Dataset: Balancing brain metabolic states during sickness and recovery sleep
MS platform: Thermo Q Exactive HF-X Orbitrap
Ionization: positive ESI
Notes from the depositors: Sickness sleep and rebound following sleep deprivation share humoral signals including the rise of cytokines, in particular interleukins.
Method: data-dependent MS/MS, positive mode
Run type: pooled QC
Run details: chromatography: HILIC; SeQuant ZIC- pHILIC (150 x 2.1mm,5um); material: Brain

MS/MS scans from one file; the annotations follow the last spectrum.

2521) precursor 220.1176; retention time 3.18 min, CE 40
[220.118, 72](C9H18NO5+ (precursor))  [202.107, 36](C9H16NO4+ (H2O lost))  [184.096, 25](C9H14NO3+ (2 H2O lost))  [174.113, 2](C8H16NO3+ (CH2O2 lost))  [142.086, 9](C7H12NO2+ (C2H6O3 lost))  [124.076, 18](C7H10NO+ (C2H8O4 lost))  [116.034, 13](C4H6NO3+ from *C(=O)NCCC(=O)O)  [113.060, 4](C6H9O2+)  [103.075, 9](C5H11O2+ from *C(O)C(C)(C)CO)  [100.039, 3](C4H6NO2+)  [98.024, 17](C4H4NO2+)  [96.081, 2]  [95.049, 6](C6H7O+)  [90.055, 100](C3H8NO2+)  [87.080, 4](C5H11O+)  [85.065, 11](C5H9O+)  [73.029, 2](C3H5O2+)  [72.044, 12](C3H6NO+)  [70.029, 5](C3H4NO+)  [69.070, 4](C5H9+)  [67.054, 4](C5H7+)  [59.049, 4](C3H7O+)  [57.070, 4](C4H9+).
2568) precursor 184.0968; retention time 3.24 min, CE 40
[184.097, 92](C9H14NO3+ (precursor))  [166.086, 13](C9H12NO2+ (H2O lost))  [142.086, 12](C7H12NO2+ (C2H2O lost))  [139.122, 3]  [124.076, 100](C7H10NO+ (C2H4O2 lost))  [113.107, 2]  [113.060, 6](C6H9O2+ (C3H5NO lost))  [102.091, 3]  [98.096, 5](C6H12N+ (C3H2O3 lost))  [96.081, 12](C6H10N+ (C3H4O3 lost))  [95.049, 24](C6H7O+ (C3H7NO2 lost))  [86.096, 4](C5H12N+ (C4H2O3 lost))  [85.065, 2]  [81.070, 2]  [73.028, 2]  [72.081, 2]  [67.054, 10](C5H7+).
2626) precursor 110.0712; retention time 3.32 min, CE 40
[110.071, 100](C5H8N3+ (precursor))  [83.060, 12](C4H7N2+ (HCN lost))  [82.065, 17]  [80.050, 5]  [69.045, 17](C3H5N2+ (C2H3N lost))  [68.050, 8](C4H6N+ (CH2N2 lost))  [67.054, 5].
2642) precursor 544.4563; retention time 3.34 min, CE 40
[383.314, 36](C23H43O4+)  [369.225, 13]  [355.284, 100](C21H39O4+)  [304.304, 20]  [304.268, 17]  [303.769, 13]  [227.812, 36]  [127.112, 15](C8H15O+)  [95.085, 13](C7H11+)  [81.070, 15](C6H9+)  [71.085, 28](C5H11+)  [57.070, 38](C4H9+).
2759) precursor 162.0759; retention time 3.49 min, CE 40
[144.065, 48](C6H10NO3+ (H2O lost))  [141.136, 6]  [122.067, 7]  [120.065, 38](C4H10NO3+ (C2H2O lost))  [116.071, 10](C5H10NO2+ (CH2O2 lost))  [103.038, 9](C4H7O3+ (C2H5NO lost))  [102.055, 46](C4H8NO2+ (C2H4O2 lost))  [98.060, 8](C5H8NO+ (CH2O2 + H2O lost))  [84.044, 100](C4H6NO+ (C2H6O3 lost))  [74.060, 43](C3H8NO+ (C3H4O3 lost))  [56.050, 16](C3H6N+).
2761) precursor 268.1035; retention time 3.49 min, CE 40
[268.104, 14](C10H14N5O4+ (precursor))  [136.062, 100](C5H6N5+)  [112.076, 3].
2801) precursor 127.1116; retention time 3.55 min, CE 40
[127.112, 14](C8H15O+ (precursor))  [109.101, 36](C8H13+ (H2O lost))  [109.065, 64]  [109.028, 15]  [85.065, 18](C5H9O+ (C3H6 lost))  [81.070, 100](C6H9+ (C2H6O lost))  [79.054, 22](C6H7+ (C2H8O lost))  [73.065, 17](C4H9O+ (C4H6 lost))  [69.034, 12](C4H5O+ (C4H10 lost))  [67.054, 21](C5H7+ (C3H8O lost)).
2816) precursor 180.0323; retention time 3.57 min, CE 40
[180.032, 100](C5H10NO4S+ (precursor))  [162.022, 6](C5H8NO3S+ (H2O lost))  [152.135, 5]  [152.107, 10]  [152.037, 21](C4H10NO3S+ (CO lost))  [134.027, 12](C4H8NO2S+ (CH2O2 lost))  [123.872, 5]  [108.011, 28](C2H6NO2S+ (C3H4O2 lost))  [107.070, 6]  [98.060, 13](C5H8NO+ (H2O3S lost))  [89.060, 11](C4H9O2+ (CHNO2S lost))  [82.065, 4](C5H8N+ (H2O4S lost))  [80.049, 21](C5H6N+ (H4O4S lost))  [70.065, 39](C4H8N+)  [70.029, 5](C3H4NO+)  [68.049, 5](C4H6N+).
2827) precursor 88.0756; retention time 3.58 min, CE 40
[72.080, 8]  [72.044, 100](C3H6NO+ (CH4 lost))  [71.068, 8]  [67.947, 8]  [60.045, 11](C2H6NO+ (C2H4 lost)).
2871) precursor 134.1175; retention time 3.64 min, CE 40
[134.117, 89](C6H16NO2+ (precursor))  [116.107, 7](C6H14NO+ (H2O lost))  [106.073, 5]  [88.039, 24]  [86.096, 100](C5H12N+ (CH4O2 lost))  [74.024, 26].
2877) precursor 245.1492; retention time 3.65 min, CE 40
[245.150, 100](C11H21N2O4+ (precursor))  [227.086, 4]  [225.846, 2]  [203.138, 13](C9H19N2O3+ (C2H2O lost))  [185.129, 21](C9H17N2O2+ (C2H4O2 lost))  [153.825, 2]  [142.032, 6]  [140.107, 50](C8H14NO+)  [139.123, 5]  [130.086, 26](C6H12NO2+)  [126.091, 5](C7H12NO+)  [125.107, 4]  [112.075, 3]  [86.096, 2](C5H12N+)  [84.081, 58](C5H10N+)  [79.966, 2]  [74.060, 2]  [60.045, 2].
2904) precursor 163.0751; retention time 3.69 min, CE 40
[163.074, 24](C10H11O2+ (precursor))  [145.065, 7](C10H9O+ (H2O lost))  [135.044, 5](C8H7O2+ (C2H4 lost))  [132.827, 3]  [122.071, 3]  [105.033, 100](C7H5O+ (C3H6O lost))  [95.049, 5](C6H7O+ (C4H4O lost))  [89.059, 21]  [79.054, 4]  [77.039, 4](C6H5+ (C4H6O2 lost))  [57.070, 19]  [55.054, 7](C4H7+).

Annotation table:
2521 (220.1176): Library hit: pantothenic acid; C9H17NO5; [M+H]+; CC(C)(CO)C(O)C(=O)NCCC(=O)O.
2568 (184.0968): The ion is C9H14NO3+.
2626 (110.0712): The ion is C5H8N3+.
2642 (544.4563): Likely formula C31H58O6 ([M+NH4]+, ion C31H62NO6+). Likely class: Glycerolipids.
2759 (162.0759): Likely formula C6H11NO4 ([M+H]+, ion C6H12NO4+).
Possible structures for C6H11NO4 [M+H]+ (probability): N-acetyl-threonine, CC(=O)NC(C(=O)O)C(C)O (0.34); something else (0.66)
2761 (268.1035): The ion is C10H14N5O4+.
Possible structures for C10H13N5O4 [M+H]+ (probability): 2-(hydroxymethyl)-5-(2-imino-1H-purin-9-yl)oxolane-3,4-diol, N=c1nc2c(c[nH]1)ncn2C1OC(CO)C(O)C1O (0.11); Adenosine, Nc1ncnc2c1ncn2C1OC(CO)C(O)C1O (0.06); 2-(6-aminopurin-9-yl)-5-methoxyoxolane-3,4-diol, COC1OC(n2cnc3c(N)ncnc32)C(O)C1O (0.05); something else (0.78)
2801 (127.1116): The ion is C8H15O+. May be an in-source fragment.
2816 (180.0323): The ion is C5H10NO4S+.
2827 (88.0756): The ion is C4H10NO+. May be an in-source fragment.
2871 (134.1175): The ion is C6H16NO2+. Likely class: Organonitrogen compounds.
2877 (245.1492): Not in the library, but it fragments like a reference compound (CCCNCCCCC(NC(C)=O)C(=O)O) offset by +13.9793 = +O -H2. 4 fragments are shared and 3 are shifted. So [M+H]+ of C11H20N2O4. Probably CH2 oxidized to a carbonyl; the site is not known. The link is tentative.
2904 (163.0751): The ion is C10H11O2+.
Possible structures for C10H10O2 [M+H]+ (probability): Benzoylacetone, CC(=O)CC(=O)c1ccccc1 (0.19); something else (0.81)
